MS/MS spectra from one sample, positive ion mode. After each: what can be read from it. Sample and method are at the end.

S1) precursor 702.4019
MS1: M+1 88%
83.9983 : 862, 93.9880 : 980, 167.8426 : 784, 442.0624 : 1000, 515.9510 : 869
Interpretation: No confident match or formula. RT = 7.0 min Collision energy 50.

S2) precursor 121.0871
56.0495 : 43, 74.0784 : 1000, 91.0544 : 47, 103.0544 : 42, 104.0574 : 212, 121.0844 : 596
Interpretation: No annotation. RT = 7.2 min Collision energy 50.

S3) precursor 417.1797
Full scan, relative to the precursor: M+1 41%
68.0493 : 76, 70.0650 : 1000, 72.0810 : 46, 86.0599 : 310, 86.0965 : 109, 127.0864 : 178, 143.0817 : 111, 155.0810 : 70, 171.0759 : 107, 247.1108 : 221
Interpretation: C17H29N4O6S+; most likely C17H28N4O6S as [M+H]+. No structure assigned. RT = 7.1 min Collision energy 50.
Annotated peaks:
68.0493 C4H6N+
70.0650 C4H8N+
72.0810 C4H10N+
86.0599 C4H8NO+
86.0965 C5H12N+
127.0864 C6H11N2O+
143.0817 C6H11N2O2+
155.0810 C7H11N2O2+
171.0759 C7H11N2O3+
247.1108 C10H19N2O3S+ loss of C7H10N2O3
Candidates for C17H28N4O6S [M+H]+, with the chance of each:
CSCCC(NC(=O)C1CCCN1C(=O)CNC(=O)C1CC(O)CN1)C(=O)O (in silico) (0.11)
CSCCC(NC(=O)C1CCCN1C(=O)C1CC(O)CN1C(=O)CN)C(=O)O (in silico) (0.04)
other (0.85)

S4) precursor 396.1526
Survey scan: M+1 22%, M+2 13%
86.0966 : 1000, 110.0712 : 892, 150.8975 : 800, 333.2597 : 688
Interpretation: C16H27KN3O6+; most likely C16H27N3O6 as [M+K]+. No structure assigned. This ion alone may not settle the call. RT = 7.0 min Collision energy 50.
Annotated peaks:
86.0966 C5H12N+
110.0712 C5H8N3+

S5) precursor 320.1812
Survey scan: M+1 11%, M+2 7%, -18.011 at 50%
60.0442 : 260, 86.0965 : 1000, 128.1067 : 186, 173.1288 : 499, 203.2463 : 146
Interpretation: C13H26N3O6+; most likely C13H25N3O6 as [M+H]+. No structure assigned. RT = 7.9 min Collision energy 50.
Annotated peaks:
60.0442 C2H6NO+
86.0965 C5H12N+
128.1067 C7H14NO+ loss of C6H12N2O5
173.1288 C8H17N2O2+ loss of C5H9NO4
Candidates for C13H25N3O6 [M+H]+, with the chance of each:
Ser-Leu-Thr, CC(C)CC(NC(=O)C(N)CO)C(=O)NC(C(=O)O)C(C)O (0.14)
Ser-Ile-Thr, CCC(C)C(NC(=O)C(N)CO)C(=O)NC(C(=O)O)C(C)O (0.05)
other (0.81)

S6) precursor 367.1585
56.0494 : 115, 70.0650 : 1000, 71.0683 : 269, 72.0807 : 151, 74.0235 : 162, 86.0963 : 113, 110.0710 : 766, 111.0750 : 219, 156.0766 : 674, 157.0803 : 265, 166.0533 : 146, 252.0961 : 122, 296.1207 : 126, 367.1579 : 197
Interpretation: C14H24N4NaO6+; most likely C14H24N4O6 as [M+Na]+. No structure assigned. This ion alone may not settle the call. RT = 9.2 min Collision energy 50.
Annotated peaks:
56.0494 C3H6N+
70.0650 C4H8N+
72.0807 C4H10N+
74.0235 C2H4NO2+
86.0963 C5H12N+
110.0710 C5H8N3+
156.0766 C6H10N3O2+
166.0533 C11H6N2+•
252.0961 C9H15N3NaO4+ loss of C5H9NO2
296.1207 C11H19N3NaO5+ loss of C3H5NO
367.1579 C14H24N4NaO6+ (precursor)

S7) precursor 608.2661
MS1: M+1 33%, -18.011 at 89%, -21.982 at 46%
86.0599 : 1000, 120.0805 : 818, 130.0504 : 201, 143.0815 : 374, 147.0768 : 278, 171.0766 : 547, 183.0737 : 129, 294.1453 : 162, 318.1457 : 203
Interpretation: The ion is C26H38N7O10+. RT = 10.3 min Collision energy 50.
Annotated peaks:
86.0599 C4H8NO+
120.0805 C8H10N+
130.0504 C5H8NO3+
143.0815 C6H11N2O2+
147.0768 C5H11N2O3+
171.0766 C7H11N2O3+
318.1457 C17H16N7+

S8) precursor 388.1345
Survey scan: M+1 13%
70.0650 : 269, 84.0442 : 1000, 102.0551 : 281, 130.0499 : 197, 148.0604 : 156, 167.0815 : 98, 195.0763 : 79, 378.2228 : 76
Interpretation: Ion formula probably C15H22N3O9+. RT = 10.2 min Collision energy 50.
Annotated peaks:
70.0650 C4H8N+
84.0442 C4H6NO+
102.0551 C4H8NO2+
130.0499 C5H8NO3+
148.0604 C5H10NO4+
167.0815 C8H11N2O2+
195.0763 C9H11N2O3+ loss of C6H11NO6
Candidates, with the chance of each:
H-Glu-Glu-Glu-OH, NC(CCC(=O)O)C(=O)NC(CCC(=O)O)C(=O)NC(CCC(=O)O)C(=O)O as [M+H-H2O]+ (0.30)
O=C(O)CCC(NC(=O)C(CCC(=O)O)NC(=O)C1CCC(=O)N1)C(=O)O as [M+H]+ (in silico) (0.06)
other (0.64)

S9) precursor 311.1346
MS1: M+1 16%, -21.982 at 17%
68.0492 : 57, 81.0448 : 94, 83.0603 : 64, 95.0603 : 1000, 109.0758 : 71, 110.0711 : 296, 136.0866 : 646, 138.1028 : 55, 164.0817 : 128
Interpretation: Ion formula probably C13H19N4O5+. RT = 9.8 min Collision energy 50.
Annotated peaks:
68.0492 C4H6N+
81.0448 C4H5N2+
83.0603 C4H7N2+
95.0603 C5H7N2+
109.0758 C6H9N2+
110.0711 C5H8N3+
136.0866 C7H10N3+ loss of C6H9NO5
138.1028 C7H12N3+ loss of C6H7NO5
164.0817 C8H10N3O+ loss of C5H9NO4

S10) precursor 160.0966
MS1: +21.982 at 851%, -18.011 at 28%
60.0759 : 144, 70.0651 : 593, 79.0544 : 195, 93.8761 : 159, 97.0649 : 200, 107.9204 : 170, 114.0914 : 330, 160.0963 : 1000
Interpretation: C7H14NO3+; most likely C7H13NO3 as [M+H]+. No structure assigned. RT = 8.0 min Collision energy 50.
Annotated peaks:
70.0651 C4H8N+ loss of C3H6O3
79.0544 C6H7+ loss of CH7NO3
97.0649 C6H9O+ loss of CH5NO2
114.0914 C6H12NO+ loss of CH2O2
160.0963 C7H14NO3+ (precursor)

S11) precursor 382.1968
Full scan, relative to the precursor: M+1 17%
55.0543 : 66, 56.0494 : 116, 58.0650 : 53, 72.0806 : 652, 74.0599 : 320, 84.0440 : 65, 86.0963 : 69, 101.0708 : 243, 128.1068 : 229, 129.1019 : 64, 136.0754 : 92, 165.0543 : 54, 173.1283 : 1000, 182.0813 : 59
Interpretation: C18H28N3O6+; most likely C18H27N3O6 as [M+H]+. No structure assigned. RT = 7.8 min Collision energy 50.
Annotated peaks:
55.0543 C4H7+
56.0494 C3H6N+
58.0650 C3H8N+
72.0806 C4H10N+
74.0599 C3H8NO+
84.0440 C4H6NO+
86.0963 C5H12N+
101.0708 C4H9N2O+
128.1068 C7H14NO+
129.1019 C6H13N2O+
136.0754 C8H10NO+
165.0543 C9H9O3+
173.1283 C8H17N2O2+
182.0813 C9H12NO3+
Candidates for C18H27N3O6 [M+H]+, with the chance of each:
Thr-Val-Tyr, CC(C)C(NC(=O)C(N)C(C)O)C(=O)NC(Cc1ccc(O)cc1)C(=O)O (0.50)
Val-Thr-Tyr, CC(C)C(N)C(=O)NC(C(=O)NC(Cc1ccc(O)cc1)C(=O)O)C(C)O (0.04)
other (0.46)

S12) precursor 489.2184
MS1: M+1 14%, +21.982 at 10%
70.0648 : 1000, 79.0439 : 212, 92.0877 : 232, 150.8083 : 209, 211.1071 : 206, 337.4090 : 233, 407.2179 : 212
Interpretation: C20H33N4O10+; most likely C10H16N2O5 as [2M+H]+. No structure assigned. This ion alone may not settle the call. RT = 10.3 min Collision energy 50.
Annotated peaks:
70.0648 C4H8N+
211.1071 C10H15N2O3+

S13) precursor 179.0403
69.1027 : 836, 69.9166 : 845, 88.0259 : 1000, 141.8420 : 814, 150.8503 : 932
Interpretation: No confident match or formula. RT = 8.1 min Collision energy 50.

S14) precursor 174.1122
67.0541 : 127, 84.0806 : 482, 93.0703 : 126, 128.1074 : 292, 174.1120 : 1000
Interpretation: C8H16NO3+; most likely C8H15NO3 as [M+H]+. No structure assigned. RT = 7.1 min Collision energy 50.
Annotated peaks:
67.0541 C5H7+ loss of C3H9NO3
84.0806 C5H10N+ loss of C3H6O3
93.0703 C7H9+ loss of CH7NO3
128.1074 C7H14NO+ loss of CH2O2
174.1120 C8H16NO3+ (precursor)
Candidates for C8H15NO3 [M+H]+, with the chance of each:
2-amino-8-oxooctanoic acid, NC(CCCCCC=O)C(=O)O (0.07)
O=C(O)C(O)CC1CCCCN1 (in silico) (0.05)
other (0.88)

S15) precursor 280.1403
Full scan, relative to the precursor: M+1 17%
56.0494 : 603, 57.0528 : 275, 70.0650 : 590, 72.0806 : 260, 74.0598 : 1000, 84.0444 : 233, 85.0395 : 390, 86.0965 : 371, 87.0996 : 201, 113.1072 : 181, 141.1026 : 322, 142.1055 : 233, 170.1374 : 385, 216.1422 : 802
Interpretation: The ion is C12H18N5O3+. This ion alone may not settle the call. RT = 7.0 min Collision energy 50.
Annotated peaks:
56.0494 C3H6N+
70.0650 C4H8N+
72.0806 C4H10N+
74.0598 C3H8NO+
84.0444 C4H6NO+ loss of C8H12N4O2
85.0395 C3H5N2O+ loss of C9H13N3O2
86.0965 C5H12N+ loss of C7H6N4O3
113.1072 C6H13N2+ loss of C6H5N3O3
141.1026 C7H13N2O+ loss of C5H5N3O2

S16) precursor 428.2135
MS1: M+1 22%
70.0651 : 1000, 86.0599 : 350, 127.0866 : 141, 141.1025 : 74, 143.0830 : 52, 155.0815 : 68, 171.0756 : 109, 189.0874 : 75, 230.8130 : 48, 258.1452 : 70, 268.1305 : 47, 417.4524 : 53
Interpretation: C18H30N5O7+; most likely C18H29N5O7 as [M+H]+. No structure assigned. RT = 9.2 min Collision energy 50.
Annotated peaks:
70.0651 C4H8N+
86.0599 C4H8NO+
127.0866 C6H11N2O+
141.1025 C7H13N2O+
155.0815 C7H11N2O2+
171.0756 C7H11N2O3+
189.0874 C7H13N2O4+
258.1452 C11H20N3O4+ loss of C7H10N2O3

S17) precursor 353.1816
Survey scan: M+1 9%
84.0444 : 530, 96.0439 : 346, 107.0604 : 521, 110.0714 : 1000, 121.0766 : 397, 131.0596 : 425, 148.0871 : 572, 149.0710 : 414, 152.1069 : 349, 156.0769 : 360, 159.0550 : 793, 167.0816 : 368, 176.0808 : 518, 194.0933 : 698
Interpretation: C16H25N4O5+; most likely C16H24N4O5 as [M+H]+. No structure assigned. RT = 7.4 min Collision energy 50.
Annotated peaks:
84.0444 C4H6NO+
96.0439 C5H6NO+
107.0604 C6H7N2+
110.0714 C5H8N3+
121.0766 C7H9N2+
131.0596 C8H7N2+
148.0871 C8H10N3+
149.0710 C8H9N2O+
152.1069 C9H14NO+
156.0769 C6H10N3O2+ loss of C10H15NO3
159.0550 C9H7N2O+ loss of C7H18N2O4
167.0816 C8H11N2O2+ loss of C8H14N2O3
176.0808 C9H10N3O+ loss of C7H15NO4
194.0933 C11H14O3+•

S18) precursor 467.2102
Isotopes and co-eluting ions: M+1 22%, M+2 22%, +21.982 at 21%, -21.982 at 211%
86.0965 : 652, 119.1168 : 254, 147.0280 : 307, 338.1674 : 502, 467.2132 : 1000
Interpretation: C19H32N4NaO8+; most likely C19H32N4O8 as [M+Na]+. No structure assigned. This ion alone may not settle the call. RT = 8.8 min Collision energy 50.
Annotated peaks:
86.0965 C5H12N+
119.1168 C5H15N2O+
338.1674 C14H25N3NaO5+ loss of C5H7NO3
467.2132 C19H32N4NaO8+ (precursor)

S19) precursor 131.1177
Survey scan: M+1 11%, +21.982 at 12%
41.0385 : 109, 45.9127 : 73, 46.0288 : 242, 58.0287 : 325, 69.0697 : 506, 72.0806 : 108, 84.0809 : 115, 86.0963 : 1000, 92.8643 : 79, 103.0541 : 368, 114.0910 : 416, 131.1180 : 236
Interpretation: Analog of C3 1 N-Acyl Cadaverine (C=CC(=O)NCCCCCN); mass difference -26.0157, -C2H2. Formula C6H14N2O, [M+H]+. The scaffold is a hypothesis. RT = 9.9 min Collision energy 50.
Annotated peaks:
46.0288 CH4NO+ loss of C5H11N
58.0287 C2H4NO+ loss of C4H11N
69.0697 C5H9+ loss of CH6N2O
72.0806 C4H10N+ loss of C2H5NO
84.0809 C5H10N+ loss of CH5NO
86.0963 C5H12N+ loss of CH3NO
114.0910 C6H12NO+ loss of NH3
131.1180 C6H15N2O+ (precursor)

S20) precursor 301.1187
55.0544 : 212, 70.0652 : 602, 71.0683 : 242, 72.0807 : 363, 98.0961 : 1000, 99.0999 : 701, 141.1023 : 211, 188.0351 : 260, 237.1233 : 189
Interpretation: C11H22N2NaO4S+; most likely C11H22N2O4S as [M+Na]+. No structure assigned. Class: Carboxylic acids and derivatives. This ion alone may not settle the call. RT = 7.1 min Collision energy 50.
Annotated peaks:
55.0544 C4H7+
70.0652 C4H8N+
72.0807 C4H10N+
98.0961 C6H12N+
141.1023 C7H13N2O+ loss of C4H9NaO3S
188.0351 C5H11NNaO3S+ loss of C6H11NO

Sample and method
Sample origin: Escherichia coli
MS platform: Thermo Orbitrap Exploris 240
Time: 4 h
Material: culture supernatant
Treatment: untreated growth control
Strain: clinical isolate
Study: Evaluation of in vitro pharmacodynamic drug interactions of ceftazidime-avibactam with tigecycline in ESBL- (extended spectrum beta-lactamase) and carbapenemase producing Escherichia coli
